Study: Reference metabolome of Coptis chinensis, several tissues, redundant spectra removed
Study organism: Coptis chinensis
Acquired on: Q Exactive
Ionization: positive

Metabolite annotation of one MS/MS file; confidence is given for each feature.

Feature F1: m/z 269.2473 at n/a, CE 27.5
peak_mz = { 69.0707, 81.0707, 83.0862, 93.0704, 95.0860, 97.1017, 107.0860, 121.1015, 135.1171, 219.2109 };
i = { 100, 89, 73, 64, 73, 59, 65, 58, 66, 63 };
label = ["C5H9+", "C6H9+", "C6H11+", "C7H9+", "C7H11+", "C7H13+", "C8H11+", "C9H13+", "C10H15+", "C16H27+ (loss of CH6O2)"]
Assignment: Composition C17H33O2+; not identified further. (p = 1.00)

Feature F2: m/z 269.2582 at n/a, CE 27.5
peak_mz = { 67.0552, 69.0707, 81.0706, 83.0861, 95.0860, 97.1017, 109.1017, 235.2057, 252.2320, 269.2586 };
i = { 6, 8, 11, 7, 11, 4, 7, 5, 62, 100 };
label = ["C5H7+", "C5H9+", "C6H9+", "C6H11+", "C7H11+", "C7H13+", "C8H13+", "", "C16H30NO+ (loss of NH3)", "precursor"]
Assignment: Likely formula C16H32N2O ([M+H]+, ion C16H33N2O+). (p = 0.84)

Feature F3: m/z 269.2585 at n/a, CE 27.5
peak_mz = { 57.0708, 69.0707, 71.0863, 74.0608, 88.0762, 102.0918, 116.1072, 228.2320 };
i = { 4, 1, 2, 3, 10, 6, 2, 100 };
label = ["C4H9+", "", "", "", "C4H10NO+", "C5H12NO+", "", "C14H30NO+ (loss of C2H3N)"]
Assignment: Composition C16H33N2O+; not identified further. (p = 0.99)

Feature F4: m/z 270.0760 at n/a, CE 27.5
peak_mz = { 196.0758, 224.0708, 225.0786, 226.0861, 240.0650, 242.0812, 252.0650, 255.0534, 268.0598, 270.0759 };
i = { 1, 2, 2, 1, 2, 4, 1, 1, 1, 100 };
label = ["C13H10NO+ (loss of C2H2O3)", "C14H10NO2+ (loss of CH2O2)", "C14H11NO2+•", "C14H12NO2+ (loss of CO2)", "C14H10NO3+ (loss of CH2O)", "C14H12NO3+ (loss of CO)", "C15H10NO3+ (loss of H2O)", "C14H9NO4+•", "", "precursor"]
Assignment: Likely formula C15H11NO4 ([M+H]+, ion C15H12NO4+). (p = 0.76)

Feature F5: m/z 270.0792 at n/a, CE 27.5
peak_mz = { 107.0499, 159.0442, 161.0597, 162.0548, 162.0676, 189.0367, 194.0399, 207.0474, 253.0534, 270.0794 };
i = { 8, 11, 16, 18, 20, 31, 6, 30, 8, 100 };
label = ["C7H7O+", "C10H7O2+", "C10H9O2+", "C9H8NO2+", "C10H10O2+•", "C11H9OS+ (loss of CH7NO3)", "C10H10O2S+•", "C11H11O2S+ (loss of CH5NO2)", "C12H13O4S+ (loss of NH3)", "precursor"]
Assignment: Likely formula C12H15NO4S ([M+H]+, ion C12H16NO4S+). (p = 0.76).
Ranked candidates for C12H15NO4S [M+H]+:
O=C(O)CSCC1NCCc2cc(O)c(O)cc21 (in silico): 0.11
not listed: 0.89

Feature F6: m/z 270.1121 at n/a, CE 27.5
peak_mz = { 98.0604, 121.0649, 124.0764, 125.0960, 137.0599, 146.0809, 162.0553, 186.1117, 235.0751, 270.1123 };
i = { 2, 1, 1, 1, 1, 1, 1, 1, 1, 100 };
label = ["C5H8NO+", "C8H9O+", "C7H10NO+", "", "C8H9O2+", "", "C9H8NO2+", "", "C16H11O2+ (loss of H2O + NH3)", "precursor"]
Assignment: Tentative composition C16H16NO3+. (p = 0.58)

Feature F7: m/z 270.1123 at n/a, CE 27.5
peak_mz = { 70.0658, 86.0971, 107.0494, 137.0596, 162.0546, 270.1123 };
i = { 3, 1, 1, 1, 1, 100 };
label = ["C4H8N+", "", "C7H7O+", "C8H9O2+", "C9H8NO2+", "precursor"]
Assignment: Likely formula C16H15NO3 ([M+H]+, ion C16H16NO3+). (p = 0.72)

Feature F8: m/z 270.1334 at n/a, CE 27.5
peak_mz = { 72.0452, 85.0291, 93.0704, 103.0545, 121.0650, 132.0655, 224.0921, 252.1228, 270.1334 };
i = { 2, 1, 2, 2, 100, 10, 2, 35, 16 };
label = ["", "", "", "", "C8H9O+", "C5H10NO3+", "", "C13H18NO4+ (loss of H2O)", "precursor"]
Assignment: Likely formula C13H19NO5 ([M+H]+, ion C13H20NO5+). Class: Phenols. (p = 0.93)

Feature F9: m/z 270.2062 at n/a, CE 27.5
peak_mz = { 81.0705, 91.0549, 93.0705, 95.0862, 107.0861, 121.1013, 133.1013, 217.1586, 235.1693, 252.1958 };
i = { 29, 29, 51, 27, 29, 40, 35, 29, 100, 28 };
label = ["C6H9+", "C7H7+", "C7H9+", "C7H11+", "C8H11+", "C9H13+", "C10H13+", "C15H21O+ (loss of 2 H2O + NH3)", "C15H23O2+ (loss of H2O + NH3)", "C15H26NO2+ (loss of H2O)"]
Assignment: Composition C15H28NO3+; not identified further. (p = 1.00)

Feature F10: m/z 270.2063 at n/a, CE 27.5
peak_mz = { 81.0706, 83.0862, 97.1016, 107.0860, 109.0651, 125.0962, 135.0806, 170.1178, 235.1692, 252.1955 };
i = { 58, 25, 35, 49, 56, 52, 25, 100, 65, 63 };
label = ["C6H9+", "C6H11+", "C7H13+", "C8H11+", "C7H9O+", "C8H13O+", "C9H11O+", "C9H16NO2+", "C15H23O2+ (loss of H2O + NH3)", "C15H26NO2+ (loss of H2O)"]
Assignment: Likely formula C15H27NO3 ([M+H]+, ion C15H28NO3+). (p = 0.94)

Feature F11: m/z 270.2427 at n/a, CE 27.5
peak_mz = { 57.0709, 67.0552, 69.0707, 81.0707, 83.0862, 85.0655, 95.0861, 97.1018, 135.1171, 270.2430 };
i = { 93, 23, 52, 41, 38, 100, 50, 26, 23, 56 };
label = ["C4H9+", "C5H7+", "C5H9+", "C6H9+", "C6H11+", "C5H9O+", "C7H11+", "C7H13+", "C10H15+", "precursor"]
Assignment: Composition C16H32NO2+; not identified further. (p = 0.99)

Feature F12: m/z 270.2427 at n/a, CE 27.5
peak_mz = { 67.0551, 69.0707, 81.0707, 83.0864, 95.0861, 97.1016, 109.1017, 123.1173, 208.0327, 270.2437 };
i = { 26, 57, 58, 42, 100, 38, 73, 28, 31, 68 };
label = ["C5H7+", "C5H9+", "C6H9+", "C6H11+", "C7H11+", "C7H13+", "C8H13+", "C9H15+", "", "precursor"]
Assignment: Composition C16H32NO2+; not identified further. (p = 1.00)

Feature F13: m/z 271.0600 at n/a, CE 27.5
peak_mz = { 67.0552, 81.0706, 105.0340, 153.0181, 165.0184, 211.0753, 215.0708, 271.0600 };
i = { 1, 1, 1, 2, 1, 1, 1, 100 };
label = ["", "", "C7H5O+", "C7H5O4+", "C8H5O4+", "", "C13H11O3+ (loss of C2O2)", "precursor"]
Assignment: Composition C15H11O5+; not identified further. Class: Flavonoids. (p = 1.00)

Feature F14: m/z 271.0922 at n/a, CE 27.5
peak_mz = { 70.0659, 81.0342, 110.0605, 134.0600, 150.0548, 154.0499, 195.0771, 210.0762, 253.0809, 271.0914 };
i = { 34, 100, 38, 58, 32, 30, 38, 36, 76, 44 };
label = ["C4H8N+", "C5H5O+", "C6H8NO+", "C8H8NO+", "C8H8NO2+", "C7H8NO3+", "C9H11N2O3+ (loss of C2H4O3)", "C10H12NO4+ (loss of CH3NO2)", "", "precursor"]
Assignment: Composition C11H15N2O6+; not identified further. (p = 0.91)

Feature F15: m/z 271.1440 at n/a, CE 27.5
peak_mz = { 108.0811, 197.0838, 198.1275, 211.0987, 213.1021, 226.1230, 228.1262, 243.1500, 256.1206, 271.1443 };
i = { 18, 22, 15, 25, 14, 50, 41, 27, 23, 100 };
label = ["C7H10N+", "C13H11NO+•", "C14H16N+ (loss of C2H3NO2)", "C14H13NO+•", "C13H13N2O+ (loss of C3H6O)", "C15H16NO+ (loss of CH3NO)", "C14H16N2O+•", "C15H19N2O+ (loss of CO)", "C15H16N2O2+•", "precursor"]
Assignment: Likely formula C16H18N2O2 ([M+H]+, ion C16H19N2O2+). (p = 0.90)

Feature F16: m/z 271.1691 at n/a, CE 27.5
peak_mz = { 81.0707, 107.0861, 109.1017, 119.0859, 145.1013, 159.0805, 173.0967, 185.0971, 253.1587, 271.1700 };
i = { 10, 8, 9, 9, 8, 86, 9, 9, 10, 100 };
label = ["C6H9+", "C8H11+", "C8H13+", "C9H11+", "C11H13+", "C11H11O+", "C12H13O+ (loss of C6H10O)", "C13H13O+ (loss of C5H10O)", "C18H21O+ (loss of H2O)", "precursor"]
Assignment: Composition C18H23O2+; not identified further. (p = 1.00)

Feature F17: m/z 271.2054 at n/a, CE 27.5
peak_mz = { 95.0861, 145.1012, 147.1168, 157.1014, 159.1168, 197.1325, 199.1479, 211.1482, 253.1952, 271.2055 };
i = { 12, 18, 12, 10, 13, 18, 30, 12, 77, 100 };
label = ["C7H11+", "C11H13+", "C11H15+", "C12H13+", "C12H15+", "C15H17+ (loss of C4H10O)", "C15H19+ (loss of C4H8O)", "C16H19+ (loss of C3H8O)", "C19H25+ (loss of H2O)", "precursor"]
Assignment: Composition C19H27O+; not identified further. (p = 1.00)

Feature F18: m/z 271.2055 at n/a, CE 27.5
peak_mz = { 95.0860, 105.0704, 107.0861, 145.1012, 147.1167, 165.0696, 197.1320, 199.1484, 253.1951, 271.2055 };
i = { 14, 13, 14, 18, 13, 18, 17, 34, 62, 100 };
label = ["C7H11+", "C8H9+", "C8H11+", "C11H13+", "C11H15+", "", "C15H17+ (loss of C4H10O)", "C15H19+ (loss of C4H8O)", "C19H25+ (loss of H2O)", "precursor"]
Assignment: Composition C19H27O+; not identified further. (p = 1.00)

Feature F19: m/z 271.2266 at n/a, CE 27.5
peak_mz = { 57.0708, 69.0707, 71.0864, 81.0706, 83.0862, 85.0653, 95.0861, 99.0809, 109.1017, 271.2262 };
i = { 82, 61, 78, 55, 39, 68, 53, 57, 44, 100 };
label = ["C4H9+", "C5H9+", "C5H11+", "C6H9+", "C6H11+", "C5H9O+", "C7H11+", "C6H11O+", "C8H13+", "precursor"]
Assignment: Composition C16H31O3+; not identified further. (p = 1.00)

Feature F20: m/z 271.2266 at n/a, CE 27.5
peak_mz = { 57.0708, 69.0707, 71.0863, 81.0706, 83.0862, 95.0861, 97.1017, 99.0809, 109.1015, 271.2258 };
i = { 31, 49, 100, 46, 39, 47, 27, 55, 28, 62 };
label = ["C4H9+", "C5H9+", "C5H11+", "C6H9+", "C6H11+", "C7H11+", "C7H13+", "C6H11O+", "C8H13+", "precursor"]
Assignment: Composition C16H31O3+; not identified further. Class: Fatty Acyls. (p = 1.00)

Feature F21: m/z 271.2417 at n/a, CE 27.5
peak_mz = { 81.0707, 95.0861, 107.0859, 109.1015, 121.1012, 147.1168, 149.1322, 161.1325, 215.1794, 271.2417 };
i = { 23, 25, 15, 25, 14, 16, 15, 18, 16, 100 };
label = ["C6H9+", "C7H11+", "C8H11+", "C8H13+", "C9H13+", "C11H15+", "C11H17+", "C12H17+", "C16H23+ (loss of C4H8)", "precursor"]
Assignment: Composition C20H31+; not identified further. (p = 1.00)

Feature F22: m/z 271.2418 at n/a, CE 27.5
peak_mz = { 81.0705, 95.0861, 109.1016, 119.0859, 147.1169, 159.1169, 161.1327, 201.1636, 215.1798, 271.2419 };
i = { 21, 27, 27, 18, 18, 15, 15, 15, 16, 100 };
label = ["C6H9+", "C7H11+", "C8H13+", "C9H11+", "C11H15+", "C12H15+", "C12H17+", "C15H21+ (loss of C5H10)", "C16H23+ (loss of C4H8)", "precursor"]
Assignment: Composition C20H31+; not identified further. (p = 1.00)

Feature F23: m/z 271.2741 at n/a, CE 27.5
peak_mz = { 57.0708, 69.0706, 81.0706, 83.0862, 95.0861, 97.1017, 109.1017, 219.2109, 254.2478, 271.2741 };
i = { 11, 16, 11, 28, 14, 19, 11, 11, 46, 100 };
label = ["C4H9+", "C5H9+", "C6H9+", "C6H11+", "C7H11+", "C7H13+", "C8H13+", "", "C16H32NO+ (loss of NH3)", "precursor"]
Assignment: Likely formula C16H34N2O ([M+H]+, ion C16H35N2O+). Class: Fatty Acyls. (p = 0.85).
Ranked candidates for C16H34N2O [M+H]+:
16-aminohexadecanamide, NCCCCCCCCCCCCCCCC(N)=O: 0.15
not listed: 0.85

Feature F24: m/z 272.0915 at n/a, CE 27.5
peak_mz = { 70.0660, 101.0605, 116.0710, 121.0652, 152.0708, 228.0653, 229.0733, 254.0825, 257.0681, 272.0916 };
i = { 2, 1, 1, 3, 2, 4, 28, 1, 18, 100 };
label = ["C4H8N+", "C5H9O2+", "", "C8H9O+", "C8H10NO2+", "C13H10NO3+ (loss of C2H4O)", "C13H11NO3+•", "", "C14H11NO4+•", "precursor"]
Assignment: Likely formula C15H13NO4 ([M+H]+, ion C15H14NO4+). (p = 0.90).
Ranked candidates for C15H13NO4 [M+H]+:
6,8-dimethoxy-3-methyl-9H-carbazole-1,4-dione, COc1cc(OC)c2[nH]c3c(c2c1)C(=O)C(C)=CC3=O: 0.09
5,7-dimethoxy-3-methyl-9H-carbazole-1,4-dione, COc1cc(OC)c2c3c([nH]c2c1)C(=O)C=C(C)C3=O: 0.07
3,6-dimethoxy-2-methyl-9H-carbazole-1,4-dione, COC1=C(C)C(=O)c2[nH]c3ccc(OC)cc3c2C1=O: 0.04
8-hydroxy-3,7-dimethoxy-4-methylindeno[1,2-b]pyridin-5-one, COc1cc2c(cc1O)-c1ncc(OC)c(C)c1C2=O: 0.03
not listed: 0.77

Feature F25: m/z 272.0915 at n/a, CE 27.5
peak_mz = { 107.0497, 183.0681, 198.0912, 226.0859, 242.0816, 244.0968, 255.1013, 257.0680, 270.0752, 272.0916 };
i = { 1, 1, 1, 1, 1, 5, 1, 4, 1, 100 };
label = ["C7H7O+", "C12H9NO+•", "C13H12NO+ (loss of C2H2O3)", "C14H12NO2+ (loss of CH2O2)", "C14H12NO3+ (loss of CH2O)", "C14H14NO3+ (loss of CO)", "", "C14H11NO4+•", "", "precursor"]
Assignment: Likely formula C15H13NO4 ([M+H]+, ion C15H14NO4+). (p = 0.92)

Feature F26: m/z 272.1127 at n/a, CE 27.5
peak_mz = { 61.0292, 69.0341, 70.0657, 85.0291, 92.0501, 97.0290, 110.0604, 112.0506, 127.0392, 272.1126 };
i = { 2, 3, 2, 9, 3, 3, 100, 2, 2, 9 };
label = ["", "", "", "C4H5O2+", "", "", "C6H8NO+", "", "", "precursor"]
Assignment: Composition C12H18NO6+; not identified further. (p = 1.00)

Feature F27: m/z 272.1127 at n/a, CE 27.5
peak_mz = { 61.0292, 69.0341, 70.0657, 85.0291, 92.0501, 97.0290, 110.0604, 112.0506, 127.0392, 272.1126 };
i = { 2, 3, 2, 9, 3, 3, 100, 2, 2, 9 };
label = ["", "", "", "C4H5O2+", "", "", "C6H8NO+", "", "", "precursor"]
Assignment: Composition C12H18NO6+; not identified further. (p = 1.00)

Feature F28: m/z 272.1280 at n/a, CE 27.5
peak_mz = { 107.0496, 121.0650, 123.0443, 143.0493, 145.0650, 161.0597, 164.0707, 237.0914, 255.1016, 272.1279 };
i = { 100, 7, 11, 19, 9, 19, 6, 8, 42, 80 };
label = ["C7H7O+ hydroxybenzyl", "C8H9O+", "C7H7O2+", "C10H7O+", "C10H9O+", "C10H9O2+", "C9H10NO2+", "C16H13O2+ (loss of H2O + NH3)", "C16H15O3+ (loss of NH3)", "precursor"]
Assignment: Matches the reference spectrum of Higenamine. Formula C16H17NO3, ion [M+H]+, structure Oc1ccc(CC2NCCc3cc(O)c(O)cc32)cc1. Class: Isoquinolines and derivatives.

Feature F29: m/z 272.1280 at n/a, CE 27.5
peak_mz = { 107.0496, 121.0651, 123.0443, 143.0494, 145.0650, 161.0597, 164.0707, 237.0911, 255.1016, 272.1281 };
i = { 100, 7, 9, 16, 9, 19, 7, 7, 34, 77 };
label = ["C7H7O+ hydroxybenzyl", "C8H9O+", "C7H7O2+", "C10H7O+", "C10H9O+", "C10H9O2+", "C9H10NO2+", "C16H13O2+ (loss of H2O + NH3)", "C16H15O3+ (loss of NH3)", "precursor"]
Assignment: [M+H]+ of Higenamine (C16H17NO3); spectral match. Oc1ccc(CC2NCCc3cc(O)c(O)cc32)cc1. Belongs to Organoheterocyclic compounds > Isoquinolines and derivatives.

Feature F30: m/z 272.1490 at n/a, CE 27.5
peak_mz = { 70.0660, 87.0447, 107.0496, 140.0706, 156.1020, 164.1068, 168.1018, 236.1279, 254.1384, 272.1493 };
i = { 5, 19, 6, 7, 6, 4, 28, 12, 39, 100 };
label = ["C4H8N+", "C4H7O2+", "C7H7O+", "C7H10NO2+", "C8H14NO2+", "C10H14NO+", "C9H14NO2+", "C13H18NO3+ (loss of 2 H2O)", "C13H20NO4+ (loss of H2O)", "precursor"]
Assignment: Likely formula C13H21NO5 ([M+H]+, ion C13H22NO5+). (p = 0.95)

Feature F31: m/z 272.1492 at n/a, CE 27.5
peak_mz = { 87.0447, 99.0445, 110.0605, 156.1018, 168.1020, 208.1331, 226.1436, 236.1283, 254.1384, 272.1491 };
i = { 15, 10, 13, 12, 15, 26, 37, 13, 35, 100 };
label = ["C4H7O2+", "C5H7O2+", "C6H8NO+", "C8H14NO2+", "C9H14NO2+", "C12H18NO2+ (loss of CH2O2 + H2O)", "C12H20NO3+ (loss of CH2O2)", "C13H18NO3+ (loss of 2 H2O)", "C13H20NO4+ (loss of H2O)", "precursor"]
Assignment: Likely formula C13H21NO5 ([M+H]+, ion C13H22NO5+). (p = 0.94)

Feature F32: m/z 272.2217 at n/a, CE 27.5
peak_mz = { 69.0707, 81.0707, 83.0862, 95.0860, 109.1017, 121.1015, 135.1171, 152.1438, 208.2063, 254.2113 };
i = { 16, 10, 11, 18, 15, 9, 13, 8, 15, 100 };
label = ["C5H9+", "C6H9+", "C6H11+", "C7H11+", "C8H13+", "C9H13+", "C10H15+", "C10H18N+", "C14H26N+ (loss of CH2O2 + H2O)", "C15H28NO2+ (loss of H2O)"]
Assignment: Likely formula C15H29NO3 ([M+H]+, ion C15H30NO3+). (p = 0.97).
Ranked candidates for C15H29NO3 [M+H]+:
15-amino-15-oxopentadecanoic acid, NC(=O)CCCCCCCCCCCCCC(=O)O (in silico): 0.16
not listed: 0.84

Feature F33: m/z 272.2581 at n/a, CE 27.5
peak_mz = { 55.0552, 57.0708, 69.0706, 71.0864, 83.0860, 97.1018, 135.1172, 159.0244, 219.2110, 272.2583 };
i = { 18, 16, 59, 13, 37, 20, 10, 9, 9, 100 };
label = ["C4H7+", "C4H9+", "C5H9+", "C5H11+", "C6H11+", "C7H13+", "C10H15+", "", "C16H27+ (loss of 2 H2O + NH3)", "precursor"]
Assignment: Composition C16H34NO2+; not identified further. Class: Fatty Acyls. (p = 0.98)

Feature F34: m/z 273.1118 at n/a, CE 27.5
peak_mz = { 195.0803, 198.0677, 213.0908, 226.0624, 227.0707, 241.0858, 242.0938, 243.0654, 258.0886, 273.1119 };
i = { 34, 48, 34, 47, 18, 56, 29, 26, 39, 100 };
label = ["C14H11O+ (loss of C2H6O3)", "C13H10O2+•", "C14H13O2+ (loss of C2H4O2)", "C14H10O3+•", "C14H11O3+ (loss of C2H6O)", "C15H13O3+ (loss of CH4O)", "C15H14O3+•", "C14H11O4+ (loss of C2H6)", "C15H14O4+•", "precursor"]
Assignment: Composition C16H17O4+; not identified further. Class: Phenanthrenes and derivatives. (p = 1.00)

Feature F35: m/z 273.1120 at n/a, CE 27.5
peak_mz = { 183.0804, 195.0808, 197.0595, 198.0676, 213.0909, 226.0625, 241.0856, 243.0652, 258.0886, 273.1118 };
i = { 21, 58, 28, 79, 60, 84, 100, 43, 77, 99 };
label = ["C13H11O+ (loss of C3H6O3)", "C14H11O+ (loss of C2H6O3)", "C13H9O2+ (loss of C3H8O2)", "C13H10O2+•", "C14H13O2+ (loss of C2H4O2)", "C14H10O3+•", "C15H13O3+ (loss of CH4O)", "C14H11O4+ (loss of C2H6)", "C15H14O4+•", "precursor"]
Assignment: Likely formula C16H16O4 ([M+H]+, ion C16H17O4+). Class: Phenanthrenes and derivatives. (p = 0.77)

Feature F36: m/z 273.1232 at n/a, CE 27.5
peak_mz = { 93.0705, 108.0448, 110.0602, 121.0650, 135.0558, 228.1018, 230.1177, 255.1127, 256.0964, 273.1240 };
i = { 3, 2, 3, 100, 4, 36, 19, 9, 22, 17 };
label = ["", "", "", "C8H9O+", "C7H7N2O+", "C14H14NO2+ (loss of CH3NO)", "C14H16NO2+ (loss of HNCO)", "C15H15N2O2+ (loss of H2O)", "C15H14NO3+ (loss of NH3)", "precursor"]
Assignment: Likely formula C15H16N2O3 ([M+H]+, ion C15H17N2O3+). (p = 0.94).
Ranked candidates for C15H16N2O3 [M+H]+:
5-amino-2-hydroxy-N-[2-(4-hydroxyphenyl)ethyl]benzamide, Nc1ccc(O)c(C(=O)NCCc2ccc(O)cc2)c1: 0.10
not listed: 0.90

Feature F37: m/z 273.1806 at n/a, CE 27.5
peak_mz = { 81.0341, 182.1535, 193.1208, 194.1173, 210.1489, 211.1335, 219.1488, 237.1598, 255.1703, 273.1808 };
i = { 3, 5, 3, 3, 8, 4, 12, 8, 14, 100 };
label = ["C5H5O+", "C11H20NO+ (loss of C2H5NO3)", "", "C11H16NO2+ (loss of C2H9NO2)", "C12H20NO2+ (loss of CH5NO2)", "C12H19O3+ (loss of CH6N2O)", "C13H19N2O+ (loss of 3 H2O)", "C13H21N2O2+ (loss of 2 H2O)", "C13H23N2O3+ (loss of H2O)", "precursor"]
Assignment: Likely formula C13H24N2O4 ([M+H]+, ion C13H25N2O4+). (p = 0.88)

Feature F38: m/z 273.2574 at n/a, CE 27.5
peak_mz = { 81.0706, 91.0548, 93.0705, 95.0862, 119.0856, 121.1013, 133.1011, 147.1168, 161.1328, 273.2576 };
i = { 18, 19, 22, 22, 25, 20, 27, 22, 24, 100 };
label = ["C6H9+", "C7H7+", "C7H9+", "C7H11+", "C9H11+", "C9H13+", "C10H13+", "C11H15+", "C12H17+", "precursor"]
Assignment: Composition C20H33+; not identified further. (p = 1.00)
